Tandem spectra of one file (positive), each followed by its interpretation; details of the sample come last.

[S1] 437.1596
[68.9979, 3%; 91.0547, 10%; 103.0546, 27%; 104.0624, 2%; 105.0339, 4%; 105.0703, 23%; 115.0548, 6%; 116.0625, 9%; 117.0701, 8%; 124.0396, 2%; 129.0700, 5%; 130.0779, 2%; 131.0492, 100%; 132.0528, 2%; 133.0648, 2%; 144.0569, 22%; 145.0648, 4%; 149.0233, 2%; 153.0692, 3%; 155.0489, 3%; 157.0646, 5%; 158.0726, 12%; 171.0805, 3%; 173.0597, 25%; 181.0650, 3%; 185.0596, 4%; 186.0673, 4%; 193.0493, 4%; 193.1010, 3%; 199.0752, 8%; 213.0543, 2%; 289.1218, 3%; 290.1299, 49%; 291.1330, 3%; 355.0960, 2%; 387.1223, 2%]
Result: Likely formula C25H24O7 ([M+H]+, ion C25H25O7+). Collision energy 27.5.
Peaks:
91.0547 C7H7+
103.0546 C8H7+
105.0703 C8H9+
115.0548 C9H7+
117.0701 C9H9+
129.0700 C10H9+
131.0492 C9H7O+
144.0569 C10H8O+•
145.0648 C10H9O+
157.0646 C11H9O+
158.0726 C11H10O+•
173.0597 C11H9O2+
185.0596 C12H9O2+
199.0752 C13H11O2+
290.1299 C20H18O2+•
Ranked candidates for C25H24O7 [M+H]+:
COc1ccc2c(c1)CC1(OC)C(=O)C(=C(O)C=Cc3ccccc3)C(=O)CC1(OC)O2: 0.17
something else: 0.83

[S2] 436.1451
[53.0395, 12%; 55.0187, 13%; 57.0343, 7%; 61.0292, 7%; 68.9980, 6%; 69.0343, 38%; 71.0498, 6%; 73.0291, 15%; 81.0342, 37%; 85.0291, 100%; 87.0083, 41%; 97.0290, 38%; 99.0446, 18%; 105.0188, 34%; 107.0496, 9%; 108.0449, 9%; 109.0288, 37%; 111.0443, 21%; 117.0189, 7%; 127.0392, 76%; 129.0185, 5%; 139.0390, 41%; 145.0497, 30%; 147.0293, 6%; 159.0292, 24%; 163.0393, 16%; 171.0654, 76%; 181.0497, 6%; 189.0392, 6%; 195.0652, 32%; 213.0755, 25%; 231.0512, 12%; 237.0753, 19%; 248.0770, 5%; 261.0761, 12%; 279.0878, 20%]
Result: The ion is C17H26NO12+. Class: Organooxygen compounds. Collision energy 27.5.
Peaks:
53.0395 C4H5+
55.0187 C3H3O+
57.0343 C3H5O+
61.0292 C2H5O2+
68.9980 C3HO2+
69.0343 C4H5O+
71.0498 C4H7O+
73.0291 C3H5O2+
81.0342 C5H5O+
85.0291 C4H5O2+
87.0083 C3H3O3+
97.0290 C5H5O2+
99.0446 C5H7O2+
105.0188 C3H5O4+
107.0496 C7H7O+
109.0288 C6H5O2+
111.0443 C6H7O2+
117.0189 C4H5O4+
127.0392 C6H7O3+
129.0185 C5H5O4+
139.0390 C7H7O3+
145.0497 C6H9O4+
147.0293 C5H7O5+
159.0292 C6H7O5+
163.0393 C9H7O3+
171.0654 C8H11O4+
181.0497 C9H9O4+
189.0392 C7H9O6+
195.0652 C10H11O4+
213.0755 C10H13O5+
231.0512 C9H11O7+
237.0753 C12H13O5+
248.0770 C9H14NO7+
261.0761 C14H13O5+

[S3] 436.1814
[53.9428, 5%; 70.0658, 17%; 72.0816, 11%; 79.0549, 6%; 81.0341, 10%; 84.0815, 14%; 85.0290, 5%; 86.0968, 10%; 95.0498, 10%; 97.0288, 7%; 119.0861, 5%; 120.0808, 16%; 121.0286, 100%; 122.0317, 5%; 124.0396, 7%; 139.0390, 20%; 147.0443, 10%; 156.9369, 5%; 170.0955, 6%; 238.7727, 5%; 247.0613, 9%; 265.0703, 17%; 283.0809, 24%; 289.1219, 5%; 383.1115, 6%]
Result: Likely formula C18H26O11 ([M+NH4]+, ion C18H30NO11+). Collision energy 27.5.
Peaks:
79.0549 C6H7+
81.0341 C5H5O+
85.0290 C4H5O2+
95.0498 C6H7O+
97.0288 C5H5O2+
119.0861 C9H11+
121.0286 C7H5O2+
139.0390 C7H7O3+
147.0443 C9H7O2+
Ranked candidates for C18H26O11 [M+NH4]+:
CC(O)(COC1OC(COC(=O)c2ccc(O)cc2)C(O)C(O)C1O)C(O)CO: 0.42
something else: 0.58

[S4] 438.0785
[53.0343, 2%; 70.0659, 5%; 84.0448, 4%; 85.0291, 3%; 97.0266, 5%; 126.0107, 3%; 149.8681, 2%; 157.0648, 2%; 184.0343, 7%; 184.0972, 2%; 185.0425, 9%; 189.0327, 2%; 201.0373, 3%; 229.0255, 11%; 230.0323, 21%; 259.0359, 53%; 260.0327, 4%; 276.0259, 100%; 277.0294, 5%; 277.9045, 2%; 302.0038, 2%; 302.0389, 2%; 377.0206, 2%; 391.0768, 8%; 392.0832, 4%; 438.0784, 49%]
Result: Unassigned. Collision energy 27.5.

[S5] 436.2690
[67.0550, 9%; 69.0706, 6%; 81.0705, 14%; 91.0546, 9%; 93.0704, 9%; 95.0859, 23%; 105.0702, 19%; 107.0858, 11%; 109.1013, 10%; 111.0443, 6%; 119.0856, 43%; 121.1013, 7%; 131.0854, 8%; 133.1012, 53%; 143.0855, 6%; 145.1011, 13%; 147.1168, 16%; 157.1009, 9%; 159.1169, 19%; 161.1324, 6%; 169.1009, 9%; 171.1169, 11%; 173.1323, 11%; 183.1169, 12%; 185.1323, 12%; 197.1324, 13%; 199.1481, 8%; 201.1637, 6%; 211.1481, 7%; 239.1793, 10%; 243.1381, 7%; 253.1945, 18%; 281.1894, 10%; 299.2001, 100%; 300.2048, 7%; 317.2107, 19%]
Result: Likely formula C24H34O6 ([M+NH4]+, ion C24H38NO6+). Collision energy 27.5.
Peaks:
67.0550 C5H7+
69.0706 C5H9+
81.0705 C6H9+
91.0546 C7H7+
93.0704 C7H9+
95.0859 C7H11+
105.0702 C8H9+
107.0858 C8H11+
109.1013 C8H13+
111.0443 C6H7O2+
119.0856 C9H11+
121.1013 C9H13+
131.0854 C10H11+
133.1012 C10H13+
143.0855 C11H11+
145.1011 C11H13+
147.1168 C11H15+
157.1009 C12H13+
159.1169 C12H15+
161.1324 C12H17+
169.1009 C13H13+
171.1169 C13H15+
173.1323 C13H17+
183.1169 C14H15+
185.1323 C14H17+
197.1324 C15H17+
199.1481 C15H19+
201.1637 C15H21+
211.1481 C16H19+
239.1793 C18H23+
243.1381 C16H19O2+
253.1945 C19H25+
299.2001 C20H27O2+
317.2107 C20H29O3+

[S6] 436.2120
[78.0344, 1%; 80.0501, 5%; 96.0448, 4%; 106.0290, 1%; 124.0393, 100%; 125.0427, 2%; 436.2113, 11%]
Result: Likely formula C26H29NO5 ([M+H]+, ion C26H30NO5+). Class: Prenol lipids. Collision energy 27.5.
Peaks:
80.0501 C5H6N+
124.0393 C6H6NO2+
436.2113 precursor

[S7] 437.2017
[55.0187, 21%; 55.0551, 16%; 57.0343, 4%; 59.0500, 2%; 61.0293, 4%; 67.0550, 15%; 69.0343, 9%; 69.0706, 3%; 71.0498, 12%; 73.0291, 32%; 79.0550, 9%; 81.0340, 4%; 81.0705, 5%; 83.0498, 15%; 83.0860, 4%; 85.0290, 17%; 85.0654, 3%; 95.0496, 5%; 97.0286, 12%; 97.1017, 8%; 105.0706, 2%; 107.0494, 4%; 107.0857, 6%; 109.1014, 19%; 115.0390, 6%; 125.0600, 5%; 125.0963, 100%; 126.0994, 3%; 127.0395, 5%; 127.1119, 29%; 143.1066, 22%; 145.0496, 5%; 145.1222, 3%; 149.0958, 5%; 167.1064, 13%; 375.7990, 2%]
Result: The ion is C19H33O11+. Class: Fatty Acyls. Collision energy 27.5.
Peaks:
55.0187 C3H3O+
55.0551 C4H7+
57.0343 C3H5O+
61.0293 C2H5O2+
67.0550 C5H7+
69.0343 C4H5O+
71.0498 C4H7O+
73.0291 C3H5O2+
79.0550 C6H7+
81.0705 C6H9+
83.0498 C5H7O+
83.0860 C6H11+
85.0290 C4H5O2+
95.0496 C6H7O+
97.0286 C5H5O2+
97.1017 C7H13+
107.0494 C7H7O+
107.0857 C8H11+
109.1014 C8H13+
115.0390 C5H7O3+
125.0600 C7H9O2+
125.0963 C8H13O+
127.0395 C6H7O3+
127.1119 C8H15O+
143.1066 C8H15O2+
145.0496 C6H9O4+
149.0958 C10H13O+
167.1064 C10H15O2+

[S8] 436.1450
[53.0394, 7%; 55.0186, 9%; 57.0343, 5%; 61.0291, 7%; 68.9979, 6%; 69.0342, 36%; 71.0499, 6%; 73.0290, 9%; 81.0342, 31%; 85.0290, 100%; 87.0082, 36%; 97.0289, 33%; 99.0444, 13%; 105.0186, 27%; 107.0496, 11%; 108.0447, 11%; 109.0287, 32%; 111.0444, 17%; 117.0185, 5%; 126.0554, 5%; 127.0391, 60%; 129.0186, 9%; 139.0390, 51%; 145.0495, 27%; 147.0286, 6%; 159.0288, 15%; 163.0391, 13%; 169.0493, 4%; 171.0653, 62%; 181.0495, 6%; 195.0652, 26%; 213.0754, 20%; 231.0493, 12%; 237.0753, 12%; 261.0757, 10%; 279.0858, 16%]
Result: The ion is C17H26NO12+. Class: Organooxygen compounds. Collision energy 27.5.
Peaks:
53.0394 C4H5+
55.0186 C3H3O+
57.0343 C3H5O+
61.0291 C2H5O2+
68.9979 C3HO2+
69.0342 C4H5O+
71.0499 C4H7O+
73.0290 C3H5O2+
81.0342 C5H5O+
85.0290 C4H5O2+
87.0082 C3H3O3+
97.0289 C5H5O2+
99.0444 C5H7O2+
105.0186 C3H5O4+
107.0496 C7H7O+
109.0287 C6H5O2+
111.0444 C6H7O2+
117.0185 C4H5O4+
127.0391 C6H7O3+
129.0186 C5H5O4+
139.0390 C7H7O3+
145.0495 C6H9O4+
147.0286 C5H7O5+
159.0288 C6H7O5+
163.0391 C9H7O3+
169.0493 C8H9O4+
171.0653 C8H11O4+
181.0495 C9H9O4+
195.0652 C10H11O4+
213.0754 C10H13O5+
231.0493 C9H11O7+
237.0753 C12H13O5+
261.0757 C14H13O5+
279.0858 C14H15O6+

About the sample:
Species named by the depositors: Scutellaria barbata
Mass spectrometer: Q Exactive
Title: Reference metabolome of Scutellaria barbata, several tissues, redundant spectra removed
